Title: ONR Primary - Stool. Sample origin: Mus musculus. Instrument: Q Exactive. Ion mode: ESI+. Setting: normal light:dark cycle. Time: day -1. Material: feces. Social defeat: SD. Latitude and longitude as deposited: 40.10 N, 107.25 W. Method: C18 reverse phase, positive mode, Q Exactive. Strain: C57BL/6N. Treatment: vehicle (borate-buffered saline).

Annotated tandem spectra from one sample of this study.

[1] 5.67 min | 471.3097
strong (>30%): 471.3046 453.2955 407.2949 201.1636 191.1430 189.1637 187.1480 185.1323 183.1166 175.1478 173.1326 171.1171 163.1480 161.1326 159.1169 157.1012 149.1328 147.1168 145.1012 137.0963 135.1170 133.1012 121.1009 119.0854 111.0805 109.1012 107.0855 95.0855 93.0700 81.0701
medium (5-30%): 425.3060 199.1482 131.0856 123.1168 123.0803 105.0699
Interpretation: Level 3: related to the [M+H]+ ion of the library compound, CC1(C(=O)O)CCC2(C)CCC3(C)C(=C2C1)CC(=O)C1C2(C)CCC(=O)C(C)(C)C2CCC13C, with +O -CH2 (+1.9793 Da). Likely C29H42O5, observed as [M+H]+. The formula is firmer than the structure.
Peak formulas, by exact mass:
  425.3060 C28H41O3+ (CH2O2 lost)
  199.1482 C15H19+
  191.1430 C13H19O+
  189.1637 C14H21+
  187.1480 C14H19+
  175.1478 C13H19+
  173.1326 C13H17+
  171.1171 C13H15+
  163.1480 C12H19+
  161.1326 C12H17+
  159.1169 C12H15+
  157.1012 C12H13+
  149.1328 C11H17+
  147.1168 C11H15+
  145.1012 C11H13+
  137.0963 C9H13O+
  135.1170 C10H15+
  133.1012 C10H13+
  131.0856 C10H11+
  123.1168 C9H15+
  123.0803 C8H11O+
  121.1009 C9H13+
  119.0854 C9H11+
  111.0805 C7H11O+
  109.1012 C8H13+
  107.0855 C8H11+
  105.0699 C8H9+
  95.0855 C7H11+
  93.0700 C7H9+
  81.0701 C6H9+

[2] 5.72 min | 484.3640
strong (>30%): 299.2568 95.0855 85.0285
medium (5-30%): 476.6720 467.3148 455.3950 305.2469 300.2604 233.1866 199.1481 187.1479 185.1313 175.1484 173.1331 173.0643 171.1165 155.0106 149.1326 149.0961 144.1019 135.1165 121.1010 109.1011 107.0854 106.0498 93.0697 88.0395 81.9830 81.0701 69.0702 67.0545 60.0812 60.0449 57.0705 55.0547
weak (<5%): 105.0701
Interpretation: [M+H]+ of CAR 20:2;O2, C27H49NO6 (rule-based lipid annotation).
Peak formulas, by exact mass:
  305.2469 C20H33O2+ (C7H17NO4 lost)
  199.1481 C15H19+
  187.1479 C14H19+
  175.1484 C13H19+
  173.1331 C13H17+
  171.1165 C13H15+
  149.1326 C11H17+
  149.0961 C10H13O+
  144.1019 C7H14NO2+
  135.1165 C10H15+
  121.1010 C9H13+
  109.1011 C8H13+
  107.0854 C8H11+
  106.0498 C3H8NO3+
  105.0701 C8H9+
  95.0855 C7H11+
  93.0697 C7H9+
  88.0395 C3H6NO2+
  85.0285 C4H5O2+
  81.0701 C6H9+
  69.0702 C5H9+
  67.0545 C5H7+
  60.0812 C3H10N+
  60.0449 C2H6NO+
  57.0705 C4H9+
  55.0547 C4H7+

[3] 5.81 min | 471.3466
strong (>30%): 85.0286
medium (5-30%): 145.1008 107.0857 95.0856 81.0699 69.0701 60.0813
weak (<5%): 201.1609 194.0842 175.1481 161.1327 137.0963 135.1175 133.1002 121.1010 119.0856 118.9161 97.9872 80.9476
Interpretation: The ion is C30H47O4+. Likely class: Prenol lipids. Estimated probability 0.99.
Peak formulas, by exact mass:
  175.1481 C13H19+
  161.1327 C12H17+
  145.1008 C11H13+
  137.0963 C9H13O+
  135.1175 C10H15+
  121.1010 C9H13+
  119.0856 C9H11+
  107.0857 C8H11+
  95.0856 C7H11+
  85.0286 C4H5O2+
  81.0699 C6H9+
  69.0701 C5H9+
Ranked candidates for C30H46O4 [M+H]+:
  0.18 enoxolone, CC1(C(=O)O)CCC2(C)CCC3(C)C(=CC(=O)C4C5(C)CCC(O)C(C)(C)C5CCC43C)C2C1
  0.04 Lantanolic acid, CC1(C)CCC2(C(=O)O)CCC3(C)C(=CCC4C56CCC(O)(OC5)C(C)(C)C6CCC43C)C2C1
  0.78 not listed

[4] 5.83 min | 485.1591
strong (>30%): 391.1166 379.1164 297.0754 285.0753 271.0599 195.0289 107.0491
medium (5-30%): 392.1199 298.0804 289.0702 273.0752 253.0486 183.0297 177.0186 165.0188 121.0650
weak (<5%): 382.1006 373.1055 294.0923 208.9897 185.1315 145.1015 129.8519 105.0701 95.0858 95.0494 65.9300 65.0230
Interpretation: Likely formula C29H24O7 ([M+H]+, ion C29H25O7+). Estimated probability 1.00.
Peak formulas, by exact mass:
  391.1166 C23H19O6+ (C6H6O lost)
  379.1164 C22H19O6+ (C7H6O lost)
  297.0754 C17H13O5+ (C12H12O2 lost)
  289.0702 C15H13O6+ (C14H12O lost)
  285.0753 C16H13O5+
  273.0752 C15H13O5+
  271.0599 C15H11O5+
  253.0486 C15H9O4+
  195.0289 C9H7O5+
  183.0297 C8H7O5+
  177.0186 C9H5O4+
  165.0188 C8H5O4+
  121.0650 C8H9O+
  107.0491 C7H7O+
  95.0858 C7H11+

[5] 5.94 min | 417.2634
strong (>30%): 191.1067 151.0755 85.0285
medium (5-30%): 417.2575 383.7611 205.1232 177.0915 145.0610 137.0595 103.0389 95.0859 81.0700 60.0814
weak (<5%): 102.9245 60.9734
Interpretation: The ion is C25H37O5+. Estimated probability 0.97.
Peak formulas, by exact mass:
  205.1232 C13H17O2+
  191.1067 C12H15O2+
  177.0915 C11H13O2+
  151.0755 C9H11O2+
  137.0595 C8H9O2+
  103.0389 C4H7O3+
  95.0859 C7H11+
  85.0285 C4H5O2+
  81.0700 C6H9+

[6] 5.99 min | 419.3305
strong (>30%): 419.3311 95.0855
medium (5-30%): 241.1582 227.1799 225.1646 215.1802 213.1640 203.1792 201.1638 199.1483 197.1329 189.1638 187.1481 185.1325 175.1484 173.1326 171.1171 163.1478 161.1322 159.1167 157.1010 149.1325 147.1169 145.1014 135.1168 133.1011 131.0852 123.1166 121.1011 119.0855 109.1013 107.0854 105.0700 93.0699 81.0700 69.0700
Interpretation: Best ion formula, uncertain: C30H43O+. Estimated probability 0.76.
Peak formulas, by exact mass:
  419.3311 precursor
  241.1582 C17H21O+ (C13H22 lost)
  227.1799 C17H23+ (C13H20O lost)
  225.1646 C17H21+ (C13H22O lost)
  215.1802 C16H23+
  213.1640 C16H21+
  203.1792 C15H23+
  201.1638 C15H21+
  199.1483 C15H19+
  197.1329 C15H17+
  189.1638 C14H21+
  187.1481 C14H19+
  185.1325 C14H17+
  175.1484 C13H19+
  173.1326 C13H17+
  171.1171 C13H15+
  163.1478 C12H19+
  161.1322 C12H17+
  159.1167 C12H15+
  157.1010 C12H13+
  149.1325 C11H17+
  147.1169 C11H15+
  145.1014 C11H13+
  135.1168 C10H15+
  133.1011 C10H13+
  131.0852 C10H11+
  123.1166 C9H15+
  121.1011 C9H13+
  119.0855 C9H11+
  109.1013 C8H13+
  107.0854 C8H11+
  105.0700 C8H9+
  95.0855 C7H11+
  93.0699 C7H9+
  81.0700 C6H9+
  69.0700 C5H9+

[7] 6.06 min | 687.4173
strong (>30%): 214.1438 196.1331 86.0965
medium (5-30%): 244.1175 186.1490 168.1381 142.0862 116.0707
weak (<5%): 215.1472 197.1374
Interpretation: Likely formula C33H55N3O11 ([M+NH4]+, ion C33H59N4O11+). Likely class: Peptidomimetics. Estimated probability 0.94.
Peak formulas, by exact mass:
  244.1175 C11H18NO5+
  214.1438 C11H20NO3+
  196.1331 C11H18NO2+
  186.1490 C10H20NO2+
  168.1381 C10H18NO+
  142.0862 C7H12NO2+
  116.0707 C5H10NO2+
  86.0965 C5H12N+
Ranked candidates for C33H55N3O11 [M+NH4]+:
  0.20 CC(C)C1OC(=O)C(C(C)C)N(C)C(=O)C(C(C)C)OC(=O)C(C(C)C(=O)O)N(C)C(=O)C(C(C)C)OC(=O)C(C(C)C)N(C)C1=O (in silico)
  0.03 CC(C)C1OC(=O)C(C(C)C)N(C)C(=O)C(C(C)C)OC(=O)C(C(C)C)N(C)C(=O)C(C(C)C(=O)O)OC(=O)C(C(C)C)N(C)C1=O (in silico)
  0.77 not listed

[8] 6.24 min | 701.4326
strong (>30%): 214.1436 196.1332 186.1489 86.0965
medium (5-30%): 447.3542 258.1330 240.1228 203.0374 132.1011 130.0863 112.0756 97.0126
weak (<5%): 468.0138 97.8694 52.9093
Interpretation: Likely formula C34H57N3O11 ([M+NH4]+, ion C34H61N4O11+). Likely class: Peptidomimetics. Estimated probability 0.93.
Peak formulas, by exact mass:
  447.3542 C22H47N4O5+
  258.1330 C12H20NO5+
  240.1228 C12H18NO4+
  214.1436 C11H20NO3+
  196.1332 C11H18NO2+
  186.1489 C10H20NO2+
  132.1011 C6H14NO2+
  130.0863 C6H12NO2+
  112.0756 C6H10NO+
  97.0126 CH5O5+
  86.0965 C5H12N+
Ranked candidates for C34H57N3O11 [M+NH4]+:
  0.06 CCC(C(=O)O)C1C(=O)OC(C(C)C)C(=O)N(C)C(C(C)C)C(=O)OC(C(C)C)C(=O)N(C)C(C(C)C)C(=O)OC(C(C)C)C(=O)N1C (in silico)
  0.04 CC(C)C1OC(=O)C(C(C)C)N(C)C(=O)C(C(C)C)OC(=O)C(C(C)CC(=O)O)N(C)C(=O)C(C(C)C)OC(=O)C(C(C)C)N(C)C1=O (in silico)
  0.03 CCC(C(=O)O)C1OC(=O)C(C(C)C)N(C)C(=O)C(C(C)C)OC(=O)C(C(C)C)N(C)C(=O)C(C(C)C)OC(=O)C(C(C)C)N(C)C1=O (in silico)
  0.87 not listed

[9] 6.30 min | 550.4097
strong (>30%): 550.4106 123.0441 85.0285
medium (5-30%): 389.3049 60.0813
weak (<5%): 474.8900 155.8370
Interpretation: Likely formula C32H55NO6 ([M+H]+, ion C32H56NO6+). Likely class: Fatty Acyls. Estimated probability 0.97.
Peak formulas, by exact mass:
  550.4106 precursor
  389.3049 C25H41O3+ (C7H15NO3 lost)
  123.0441 C7H7O2+
  85.0285 C4H5O2+
  60.0813 C3H10N+
Ranked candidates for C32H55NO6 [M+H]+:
  0.23 C[N+](C)(C)CC(CC(=O)[O-])OC(=O)CCCCCCCCCCCCCCCCCCc1cc(O)cc(O)c1 (in silico)
  0.77 not listed

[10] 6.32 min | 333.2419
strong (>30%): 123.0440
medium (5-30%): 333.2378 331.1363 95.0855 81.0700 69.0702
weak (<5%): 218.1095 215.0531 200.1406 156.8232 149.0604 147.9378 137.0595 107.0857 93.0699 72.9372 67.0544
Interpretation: The ion is C21H33O3+. Estimated probability 0.99.
Peak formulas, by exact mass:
  149.0604 C9H9O2+ (C12H24O lost)
  123.0440 C7H7O2+
  95.0855 C7H11+
  81.0700 C6H9+
  69.0702 C5H9+

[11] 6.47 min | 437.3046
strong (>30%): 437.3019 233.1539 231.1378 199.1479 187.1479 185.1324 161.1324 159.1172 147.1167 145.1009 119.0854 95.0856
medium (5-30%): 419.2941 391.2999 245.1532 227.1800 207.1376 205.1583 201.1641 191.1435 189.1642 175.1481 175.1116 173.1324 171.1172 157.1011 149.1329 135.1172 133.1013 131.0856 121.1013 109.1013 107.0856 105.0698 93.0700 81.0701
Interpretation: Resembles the [M+H-2H2O]+ spectrum of Radiclonic acid (CCC(C)CC(C)CC(CO)CC(C)C=C(C)C=C(CC(C)C(=O)O)C(=O)O, m/z 361.2737); the precursor differs by +C6H4. That gives C29H41O3+. Treat the relationship as a lead only.
Peak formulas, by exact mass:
  437.3019 precursor
  419.2941 C29H39O2+ (H2O lost)
  391.2999 C28H39O+ (CH2O2 lost)
  245.1532 C16H21O2+ (C13H20O lost)
  231.1378 C15H19O2+
  199.1479 C15H19+
  187.1479 C14H19+
  185.1324 C14H17+
  175.1116 C12H15O+
  173.1324 C13H17+
  171.1172 C13H15+
  161.1324 C12H17+
  159.1172 C12H15+
  157.1011 C12H13+
  149.1329 C11H17+
  147.1167 C11H15+
  145.1009 C11H13+
  135.1172 C10H15+
  133.1013 C10H13+
  131.0856 C10H11+
  121.1013 C9H13+
  119.0854 C9H11+
  109.1013 C8H13+
  107.0856 C8H11+
  95.0856 C7H11+
  93.0700 C7H9+
  81.0701 C6H9+

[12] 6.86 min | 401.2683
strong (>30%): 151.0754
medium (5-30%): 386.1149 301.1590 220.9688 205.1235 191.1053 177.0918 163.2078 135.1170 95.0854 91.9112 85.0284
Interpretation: Likely formula C25H36O4 ([M+H]+, ion C25H37O4+). Likely class: Prenol lipids. Estimated probability 0.91.
Peak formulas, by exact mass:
  177.0918 C11H13O2+
  151.0754 C9H11O2+
  135.1170 C10H15+
  95.0854 C7H11+
  85.0284 C4H5O2+
Ranked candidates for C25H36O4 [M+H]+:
  0.51 11'-carboxy-gamma-tocotrienol, CC(=CCCC1(C)CCc2cc(O)c(C)c(C)c2O1)CCC=C(C)CCC(=O)O
  0.08 CCCOC(=O)C(C)=CCCC(C)=CCCC1(C)CCc2cc(O)cc(C)c2O1
  0.41 not listed

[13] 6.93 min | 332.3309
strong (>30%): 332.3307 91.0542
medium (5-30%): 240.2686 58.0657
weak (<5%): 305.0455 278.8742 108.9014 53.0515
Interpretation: The ion is C23H42N+. Likely class: Benzene and substituted derivatives. Estimated probability 1.00.
Peak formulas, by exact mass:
  332.3307 precursor
  240.2686 C16H34N+ (C7H8 lost)
  91.0542 C7H7+
  58.0657 C3H8N+

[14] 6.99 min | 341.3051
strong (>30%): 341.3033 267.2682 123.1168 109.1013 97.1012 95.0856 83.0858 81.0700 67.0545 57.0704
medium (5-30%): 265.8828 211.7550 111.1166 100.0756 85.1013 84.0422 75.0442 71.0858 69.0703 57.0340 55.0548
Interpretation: The ion is C21H41O3+. Estimated probability 1.00.
Peak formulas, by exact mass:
  341.3033 precursor
  267.2682 C18H35O+ (C3H6O2 lost)
  123.1168 C9H15+
  111.1166 C8H15+
  109.1013 C8H13+
  97.1012 C7H13+
  95.0856 C7H11+
  85.1013 C6H13+
  83.0858 C6H11+
  81.0700 C6H9+
  75.0442 C3H7O2+
  71.0858 C5H11+
  69.0703 C5H9+
  67.0545 C5H7+
  57.0704 C4H9+
  57.0340 C3H5O+
  55.0548 C4H7+

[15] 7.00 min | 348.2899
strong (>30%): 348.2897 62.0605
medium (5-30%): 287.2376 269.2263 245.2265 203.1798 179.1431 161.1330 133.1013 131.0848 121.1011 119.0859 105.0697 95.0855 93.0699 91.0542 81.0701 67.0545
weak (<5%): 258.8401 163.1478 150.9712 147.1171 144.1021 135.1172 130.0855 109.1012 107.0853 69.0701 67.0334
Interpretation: NAE 20:4, C22H37NO2, [M+H]+; N-acylethanolamine by its class-specific fragments.
Peak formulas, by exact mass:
  348.2897 precursor
  287.2376 C20H31O+ (C2H7NO lost)
  269.2263 C20H29+ (C2H9NO2 lost)
  245.2265 C18H29+ (C4H9NO2 lost)
  203.1798 C15H23+ (C7H15NO2 lost)
  179.1431 C12H19O+ (C10H19NO lost)
  161.1330 C12H17+ (C10H21NO2 lost)
  135.1172 C10H15+
  133.1013 C10H13+
  131.0848 C10H11+
  121.1011 C9H13+
  119.0859 C9H11+
  105.0697 C8H9+
  95.0855 C7H11+
  93.0699 C7H9+
  91.0542 C7H7+
  81.0701 C6H9+
  69.0701 C5H9+
  67.0545 C5H7+
  62.0605 C2H8NO+

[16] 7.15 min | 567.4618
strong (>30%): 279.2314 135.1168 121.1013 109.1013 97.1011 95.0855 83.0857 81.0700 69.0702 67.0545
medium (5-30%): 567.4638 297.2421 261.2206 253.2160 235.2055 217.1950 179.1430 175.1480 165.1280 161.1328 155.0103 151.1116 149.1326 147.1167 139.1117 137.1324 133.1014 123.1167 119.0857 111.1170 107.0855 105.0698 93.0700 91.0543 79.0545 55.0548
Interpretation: Best ion formula, uncertain: C34H63O6+. Estimated probability 0.53.
Peak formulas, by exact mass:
  567.4638 precursor
  297.2421 C18H33O3+
  279.2314 C18H31O2+
  261.2206 C18H29O+
  253.2160 C16H29O2+
  235.2055 C16H27O+
  217.1950 C16H25+
  179.1430 C12H19O+
  175.1480 C13H19+
  165.1280 C11H17O+
  161.1328 C12H17+
  151.1116 C10H15O+
  149.1326 C11H17+
  147.1167 C11H15+
  139.1117 C9H15O+
  137.1324 C10H17+
  135.1168 C10H15+
  133.1014 C10H13+
  123.1167 C9H15+
  121.1013 C9H13+
  119.0857 C9H11+
  111.1170 C8H15+
  109.1013 C8H13+
  107.0855 C8H11+
  105.0698 C8H9+
  97.1011 C7H13+
  95.0855 C7H11+
  93.0700 C7H9+
  91.0543 C7H7+
  83.0857 C6H11+
  81.0700 C6H9+
  79.0545 C6H7+
  69.0702 C5H9+
  67.0545 C5H7+
  55.0548 C4H7+

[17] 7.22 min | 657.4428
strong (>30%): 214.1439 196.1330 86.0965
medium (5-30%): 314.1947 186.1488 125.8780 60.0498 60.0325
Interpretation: [M+NH4]+, C33H57N3O9, C1(=O)OC(C(C)C)C(=O)N(C)C(C(C)C)C(=O)OC(C(C)C)C(=O)N(C)C(C(C)C)C(=O)OC(C(C)C)C(=O)N(C)C1C(C)C, Enniatin B [level 2]. (Organic acids and derivatives > Peptidomimetics).
Peak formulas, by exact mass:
  214.1439 C11H20NO3+
  196.1330 C11H18NO2+
  186.1488 C10H20NO2+
  86.0965 C5H12N+

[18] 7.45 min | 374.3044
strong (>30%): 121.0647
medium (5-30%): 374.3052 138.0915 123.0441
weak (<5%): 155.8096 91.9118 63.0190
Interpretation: Likely formula C24H39NO2 ([M+H]+, ion C24H40NO2+). Estimated probability 0.80.
Peak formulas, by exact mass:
  374.3052 precursor
  138.0915 C8H12NO+
  123.0441 C7H7O2+
  121.0647 C8H9O+

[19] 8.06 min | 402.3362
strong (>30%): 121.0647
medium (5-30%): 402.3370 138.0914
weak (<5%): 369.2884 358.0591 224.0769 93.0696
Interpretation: Likely formula C26H43NO2 ([M+H]+, ion C26H44NO2+). Estimated probability 0.94.
Peak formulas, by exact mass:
  402.3370 precursor
  138.0914 C8H12NO+
  121.0647 C8H9O+

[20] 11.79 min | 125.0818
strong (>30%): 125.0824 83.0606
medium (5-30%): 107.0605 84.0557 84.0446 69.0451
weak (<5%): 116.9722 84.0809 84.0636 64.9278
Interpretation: Likely formula C5H8N4 ([M+H]+, ion C5H9N4+). Estimated probability 0.91.
Peak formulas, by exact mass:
  125.0824 precursor
  84.0557 C3H6N3+ (C2H3N lost)
  83.0606 C4H7N2+ (CH2N2 lost)
  69.0451 C3H5N2+ (C2H4N2 lost)
Ranked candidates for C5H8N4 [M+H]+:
  0.22 4,6-dimethyl-1,3,5-triazin-2-amine, Cc1nc(C)nc(N)n1
  0.78 not listed

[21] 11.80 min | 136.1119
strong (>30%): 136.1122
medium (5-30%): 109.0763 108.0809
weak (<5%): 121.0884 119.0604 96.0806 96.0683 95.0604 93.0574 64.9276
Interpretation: The ion is C9H14N+. Estimated probability 0.94.
Peak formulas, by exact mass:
  136.1122 precursor
  121.0884 C8H11N+•
  108.0809 C7H10N+ (C2H4 lost)
  96.0806 C6H10N+ (C3H4 lost)
